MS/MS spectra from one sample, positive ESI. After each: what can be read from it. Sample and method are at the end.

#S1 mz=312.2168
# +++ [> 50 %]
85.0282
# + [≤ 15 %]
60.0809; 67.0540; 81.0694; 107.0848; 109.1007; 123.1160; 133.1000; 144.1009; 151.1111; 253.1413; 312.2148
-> acylcarnitine; CAR 10:2; C17H29NO4; [M+H]+. The chain is known only by its carbons and double bonds. Retention 473 s.
Annotated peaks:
60.0809 = C3H10N+
67.0540 = C5H7+
81.0694 = C6H9+
85.0282 = C4H5O2+
109.1007 = C8H13+
312.2148 = C17H30NO4+ (precursor)

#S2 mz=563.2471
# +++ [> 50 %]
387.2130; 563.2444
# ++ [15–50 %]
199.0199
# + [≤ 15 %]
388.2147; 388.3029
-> C27H40NaO11+; most likely C27H40O11 as [M+Na]+. No structure assigned. Retention 513 s.
Ranked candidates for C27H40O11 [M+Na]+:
Tetrahydroaldosterone-3-glucuronide, CC12CCC(OC3OC(C(=O)O)C(O)C(O)C3O)CC1CCC1C2C2CC3(C(O)O2)C(C(=O)CO)CCC13, p=0.16
CC12CCC(O)CC1CCC1C2C(=O)CC2(C)C1CCC2(O)C(=O)COC1OC(C(=O)O)C(O)C(O)C1O, p=0.12
other, p=0.72
Annotated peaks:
199.0199 = C6H8NaO6+
387.2130 = C21H32NaO5+
563.2444 = C27H40NaO11+ (precursor)

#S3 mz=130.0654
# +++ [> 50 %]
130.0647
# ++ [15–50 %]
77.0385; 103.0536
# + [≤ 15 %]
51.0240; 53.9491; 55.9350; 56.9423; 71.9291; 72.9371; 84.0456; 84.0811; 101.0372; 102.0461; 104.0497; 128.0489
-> Composition C9H8N+; not identified further. Possibly formed in the source. Retention 442 s.
Annotated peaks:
77.0385 = C6H5+ loss of C3H3N
103.0536 = C8H7+ loss of HCN
130.0647 = C9H8N+ (precursor)

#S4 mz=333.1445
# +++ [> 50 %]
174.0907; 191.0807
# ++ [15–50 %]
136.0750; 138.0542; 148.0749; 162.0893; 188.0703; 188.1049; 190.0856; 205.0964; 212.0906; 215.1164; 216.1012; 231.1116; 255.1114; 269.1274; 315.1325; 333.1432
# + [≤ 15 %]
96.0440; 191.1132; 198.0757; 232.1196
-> C17H21N2O5+; most likely C17H20N2O5 as [M+H]+. No structure assigned. Retention 455 s.
Annotated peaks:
96.0440 = C5H6NO+
136.0750 = C8H10NO+
138.0542 = C7H8NO2+
148.0749 = C9H10NO+
174.0907 = C11H12NO+
188.0703 = C11H10NO2+
190.0856 = C11H12NO2+
191.0807 = C10H11N2O2+
198.0757 = C9H12NO4+
205.0964 = C11H13N2O2+
212.0906 = C10H14NO4+
215.1164 = C13H15N2O+
216.1012 = C13H14NO2+
231.1116 = C13H15N2O2+
232.1196 = C13H16N2O2+•
255.1114 = C15H15N2O2+ loss of C2H6O3
269.1274 = C16H17N2O2+ loss of CH2O2 + H2O
315.1325 = C17H19N2O4+ loss of H2O
333.1432 = C17H21N2O5+ (precursor)

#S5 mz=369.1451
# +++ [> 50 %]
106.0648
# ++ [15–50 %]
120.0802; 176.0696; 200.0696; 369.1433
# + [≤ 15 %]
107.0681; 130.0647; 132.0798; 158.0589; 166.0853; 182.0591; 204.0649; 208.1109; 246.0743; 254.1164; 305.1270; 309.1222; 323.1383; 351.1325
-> C20H21N2O5+; most likely C20H20N2O5 as [M+H]+. No structure assigned. Retention 497 s.
Ranked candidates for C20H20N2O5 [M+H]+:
O=C(O)CC(N=Cc1ccccc1)C(=O)NC(Cc1ccccc1)C(=O)O (in silico), p=0.13
O=C(O)CC1NC(c2ccccc2)N(C(Cc2ccccc2)C(=O)O)C1=O (in silico), p=0.05
other, p=0.82
Annotated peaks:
106.0648 = C7H8N+
120.0802 = C8H10N+
130.0647 = C9H8N+
158.0589 = C10H8NO+
166.0853 = C9H12NO2+
176.0696 = C10H10NO2+
200.0696 = C12H10NO2+
208.1109 = C15H14N+
246.0743 = C13H12NO4+
254.1164 = C16H16NO2+
305.1270 = C19H17N2O2+ loss of CH2O2 + H2O
309.1222 = C18H17N2O3+ loss of C2H4O2
323.1383 = C19H19N2O3+ loss of CH2O2
351.1325 = C20H19N2O4+ loss of H2O
369.1433 = C20H21N2O5+ (precursor)

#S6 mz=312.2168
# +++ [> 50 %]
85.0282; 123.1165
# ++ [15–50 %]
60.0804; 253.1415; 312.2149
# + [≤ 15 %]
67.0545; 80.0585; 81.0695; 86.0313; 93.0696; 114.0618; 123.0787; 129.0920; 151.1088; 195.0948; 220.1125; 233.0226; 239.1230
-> acylcarnitine; CAR 10:2; C17H29NO4; [M+H]+. Retention 438 s.
Annotated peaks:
60.0804 = C3H10N+
67.0545 = C5H7+
85.0282 = C4H5O2+
123.1165 = C9H15+
253.1415 = C14H21O4+ loss of C3H9N
312.2149 = C17H30NO4+ (precursor)

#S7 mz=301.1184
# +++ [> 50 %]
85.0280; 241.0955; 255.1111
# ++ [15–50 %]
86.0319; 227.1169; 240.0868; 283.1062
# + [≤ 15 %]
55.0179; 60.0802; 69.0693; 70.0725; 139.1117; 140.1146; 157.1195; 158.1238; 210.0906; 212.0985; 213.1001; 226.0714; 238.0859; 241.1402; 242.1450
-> C16H17N2O4+; most likely C16H16N2O4 as [M+H]+. No structure assigned. Retention 464 s.
Annotated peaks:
55.0179 = C3H3O+
60.0802 = C3H10N+
69.0693 = C5H9+
85.0280 = C4H5O2+
210.0906 = C14H12NO+ loss of C2H5NO3
227.1169 = C14H15N2O+ loss of C2H2O3
238.0859 = C15H12NO2+ loss of CH5NO2
241.0955 = C14H13N2O2+ loss of C2H4O2
255.1111 = C15H15N2O2+ loss of CH2O2
283.1062 = C16H15N2O3+ loss of H2O

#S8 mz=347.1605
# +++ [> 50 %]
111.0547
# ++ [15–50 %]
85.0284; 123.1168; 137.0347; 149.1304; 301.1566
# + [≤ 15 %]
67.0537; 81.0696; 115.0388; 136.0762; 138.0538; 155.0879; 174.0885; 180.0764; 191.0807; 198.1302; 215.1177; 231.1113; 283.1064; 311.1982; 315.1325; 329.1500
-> C18H23N2O5+; most likely C18H22N2O5 as [M+H]+. No structure assigned. Retention 501 s.
Annotated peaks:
67.0537 = C5H7+
81.0696 = C6H9+
85.0284 = C4H5O2+
111.0547 = C5H7N2O+
115.0388 = C5H7O3+
123.1168 = C9H15+
136.0762 = C8H10NO+
137.0347 = C6H5N2O2+
138.0538 = C7H8NO2+
191.0807 = C10H11N2O2+
215.1177 = C13H15N2O+
231.1113 = C13H15N2O2+
283.1064 = C16H15N2O3+ loss of C2H8O2
315.1325 = C17H19N2O4+ loss of CH4O
329.1500 = C18H21N2O4+ loss of H2O

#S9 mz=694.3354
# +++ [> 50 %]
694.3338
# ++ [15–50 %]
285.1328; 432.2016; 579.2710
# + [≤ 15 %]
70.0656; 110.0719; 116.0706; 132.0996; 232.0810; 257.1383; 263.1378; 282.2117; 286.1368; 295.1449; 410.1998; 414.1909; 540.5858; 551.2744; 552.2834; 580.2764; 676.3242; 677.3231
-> C38H44N7O6+; most likely C38H43N7O6 as [M+H]+. No structure assigned. Retention 451 s.
Annotated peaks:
70.0656 = C4H8N+
110.0719 = C5H8N3+
116.0706 = C5H10NO2+
232.0810 = C9H14NO6+
263.1378 = C14H19N2O3+
295.1449 = C18H19N2O2+
432.2016 = C24H26N5O3+
551.2744 = C32H35N6O3+
676.3242 = C38H42N7O5+ loss of H2O
694.3338 = C38H44N7O6+ (precursor)

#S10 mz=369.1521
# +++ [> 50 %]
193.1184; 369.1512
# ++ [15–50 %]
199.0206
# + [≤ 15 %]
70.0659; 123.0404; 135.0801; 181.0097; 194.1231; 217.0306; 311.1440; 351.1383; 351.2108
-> C16H26NaO8+; most likely C16H26O8 as [M+Na]+. No structure assigned. Retention 461 s.
Annotated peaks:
181.0097 = C6H6NaO5+
193.1184 = C10H18NaO2+
199.0206 = C6H8NaO6+
217.0306 = C6H10NaO7+
369.1512 = C16H26NaO8+ (precursor)

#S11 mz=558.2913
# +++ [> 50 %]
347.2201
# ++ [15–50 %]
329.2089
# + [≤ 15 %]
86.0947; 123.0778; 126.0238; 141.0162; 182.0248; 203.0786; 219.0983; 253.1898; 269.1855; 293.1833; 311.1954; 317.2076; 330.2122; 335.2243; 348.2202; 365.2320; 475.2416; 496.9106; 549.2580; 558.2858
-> C27H44NO11+; most likely C27H40O11 as [M+NH4]+. No structure assigned. This ion alone may not settle the call. Retention 513 s.
Annotated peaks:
329.2089 = C21H29O3+
347.2201 = C21H31O4+
365.2320 = C21H33O5+
558.2858 = C27H44NO11+ (precursor)

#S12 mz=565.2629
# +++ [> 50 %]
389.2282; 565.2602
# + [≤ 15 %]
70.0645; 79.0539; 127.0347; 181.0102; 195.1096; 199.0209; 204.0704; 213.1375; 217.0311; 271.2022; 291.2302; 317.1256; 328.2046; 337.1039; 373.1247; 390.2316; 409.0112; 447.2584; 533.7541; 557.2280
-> Composition C27H42NaO11+; not identified further. Retention 505 s.
Annotated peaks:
199.0209 = C6H8NaO6+
217.0311 = C6H10NaO7+
271.2022 = C17H28NaO+
373.1247 = C18H22NaO7+
389.2282 = C21H34NaO5+
565.2602 = C27H42NaO11+ (precursor)

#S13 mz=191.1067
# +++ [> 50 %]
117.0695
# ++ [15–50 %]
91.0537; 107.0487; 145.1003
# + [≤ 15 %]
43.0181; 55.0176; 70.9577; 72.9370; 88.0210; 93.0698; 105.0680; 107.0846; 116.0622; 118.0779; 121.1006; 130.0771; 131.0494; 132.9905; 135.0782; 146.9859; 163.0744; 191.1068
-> Composition C12H15O2+; not identified further. Possibly formed in the source. Retention 493 s.
Annotated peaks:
43.0181 = C2H3O+
55.0176 = C3H3O+
91.0537 = C7H7+
93.0698 = C7H9+ loss of C5H6O2
107.0487 = C7H7O+ loss of C5H8O
107.0846 = C8H11+ loss of C4H4O2
117.0695 = C9H9+ loss of C3H6O2
121.1006 = C9H13+ loss of C3H2O2
131.0494 = C9H7O+ loss of C3H8O
145.1003 = C11H13+ loss of CH2O2
163.0744 = C10H11O2+ loss of C2H4
191.1068 = C12H15O2+ (precursor)

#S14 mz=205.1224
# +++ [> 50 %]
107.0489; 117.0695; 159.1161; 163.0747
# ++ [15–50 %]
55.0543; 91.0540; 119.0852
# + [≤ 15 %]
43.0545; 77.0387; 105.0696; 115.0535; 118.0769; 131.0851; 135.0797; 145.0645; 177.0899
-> Composition C13H17O2+; not identified further. Retention 491 s.
Annotated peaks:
43.0545 = C3H7+
55.0543 = C4H7+
91.0540 = C7H7+
105.0696 = C8H9+
107.0489 = C7H7O+ loss of C6H10O
117.0695 = C9H9+ loss of C4H8O2
119.0852 = C9H11+ loss of C4H6O2
131.0851 = C10H11+ loss of C3H6O2
159.1161 = C12H15+ loss of CH2O2
163.0747 = C10H11O2+ loss of C3H6
177.0899 = C11H13O2+ loss of C2H4

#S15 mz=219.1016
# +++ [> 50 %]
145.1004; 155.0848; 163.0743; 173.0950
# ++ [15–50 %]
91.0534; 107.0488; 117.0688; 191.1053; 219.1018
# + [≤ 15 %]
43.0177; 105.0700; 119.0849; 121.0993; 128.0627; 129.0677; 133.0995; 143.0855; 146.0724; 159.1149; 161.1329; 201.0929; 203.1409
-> Composition C13H15O3+; not identified further. Likely class: Phenylpropanoic acids. Retention 491 s.
Annotated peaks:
43.0177 = C2H3O+
91.0534 = C7H7+
105.0700 = C8H9+
107.0488 = C7H7O+
117.0688 = C9H9+
119.0849 = C9H11+
145.1004 = C11H13+ loss of C2H2O3
155.0848 = C12H11+ loss of CH2O2 + H2O
163.0743 = C10H11O2+ loss of C3H4O
173.0950 = C12H13O+ loss of CH2O2
191.1053 = C12H15O2+ loss of CO
219.1018 = C13H15O3+ (precursor)

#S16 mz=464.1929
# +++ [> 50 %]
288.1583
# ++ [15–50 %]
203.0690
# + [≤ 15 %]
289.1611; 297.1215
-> C23H30NO9+; most likely C23H29NO9 as [M+H]+. No structure assigned. Retention 481 s.
Ranked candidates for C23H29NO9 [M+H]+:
COc1cc(C=CC=CC(=O)N2CCCCC2)ccc1OC1OC(C(=O)O)C(O)C(O)C1O (in silico), p=0.20
other, p=0.80
Annotated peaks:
203.0690 = C12H11O3+
288.1583 = C17H22NO3+

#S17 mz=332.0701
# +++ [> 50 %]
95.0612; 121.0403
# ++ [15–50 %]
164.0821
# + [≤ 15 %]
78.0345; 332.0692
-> [M+H]+ of Piroxicam (C15H13N3O4S); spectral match. CN1C(C(O)=Nc2ccccn2)=C(O)c2ccccc2S1(=O)=O Could also be COC(=O)Nc1nc2ccc(S(=O)(=O)c3ccccc3)cc2[nH]1. Retention 498 s.
Annotated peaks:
95.0612 = C5H7N2+
121.0403 = C6H5N2O+
164.0821 = C8H10N3O+
332.0692 = C15H14N3O4S+ (precursor)

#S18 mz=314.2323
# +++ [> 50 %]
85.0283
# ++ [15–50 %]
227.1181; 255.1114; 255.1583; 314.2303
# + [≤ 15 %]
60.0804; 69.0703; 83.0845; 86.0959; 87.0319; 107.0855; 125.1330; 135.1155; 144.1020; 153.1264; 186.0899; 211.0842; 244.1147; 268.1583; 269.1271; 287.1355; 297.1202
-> Lipid: CAR 10:1 (C17H31NO4, [M+H]+). The chain is known only by its carbons and double bonds. Retention 489 s.
Annotated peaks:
60.0804 = C3H10N+
83.0845 = C6H11+
85.0283 = C4H5O2+
125.1330 = C9H17+
144.1020 = C7H14NO2+
153.1264 = C10H17O+
255.1583 = C14H23O4+ loss of C3H9N
314.2303 = C17H32NO4+ (precursor)

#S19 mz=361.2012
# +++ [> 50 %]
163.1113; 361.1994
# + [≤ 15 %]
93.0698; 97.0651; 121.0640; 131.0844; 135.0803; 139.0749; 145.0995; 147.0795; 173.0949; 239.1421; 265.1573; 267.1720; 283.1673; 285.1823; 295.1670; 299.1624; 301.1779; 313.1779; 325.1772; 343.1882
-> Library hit: Cortisone; C21H28O5; [M+H]+; CC12CCC(=O)C=C1CCC1C2C(=O)CC2(C)C1CCC2(O)C(=O)CO. Stereochemistry is not determined. Retention 495 s.
Annotated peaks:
93.0698 = C7H9+
97.0651 = C6H9O+
121.0640 = C8H9O+
135.0803 = C9H11O+
139.0749 = C8H11O2+
147.0795 = C10H11O+
163.1113 = C11H15O+
173.0949 = C12H13O+
239.1421 = C17H19O+
265.1573 = C19H21O+ loss of C2H8O4
283.1673 = C19H23O2+ loss of C2H6O3
299.1624 = C19H23O3+ loss of C2H6O2
301.1779 = C19H25O3+ (piece *C1(O)CCC2C3CCC4=CC(=O)CCC4(C)C3C(=O)CC21C)
313.1779 = C20H25O3+ loss of CH4O2
343.1882 = C21H27O4+ loss of H2O
361.1994 = C21H29O5+ (precursor)

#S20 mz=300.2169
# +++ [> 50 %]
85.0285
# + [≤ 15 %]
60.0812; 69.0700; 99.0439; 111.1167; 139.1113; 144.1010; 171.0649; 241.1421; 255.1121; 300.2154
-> acylcarnitine; CAR 9:1; C16H29NO4; [M+H]+. Double-bond position and branching are not determined. Retention 444 s.
Annotated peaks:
60.0812 = C3H10N+
69.0700 = C5H9+
85.0285 = C4H5O2+
111.1167 = C8H15+
139.1113 = C9H15O+
241.1421 = C13H21O4+ loss of C3H9N
300.2154 = C16H30NO4+ (precursor)

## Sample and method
Source: Homo sapiens
Acquired on: 6545 Q-TOF LC/MS
Study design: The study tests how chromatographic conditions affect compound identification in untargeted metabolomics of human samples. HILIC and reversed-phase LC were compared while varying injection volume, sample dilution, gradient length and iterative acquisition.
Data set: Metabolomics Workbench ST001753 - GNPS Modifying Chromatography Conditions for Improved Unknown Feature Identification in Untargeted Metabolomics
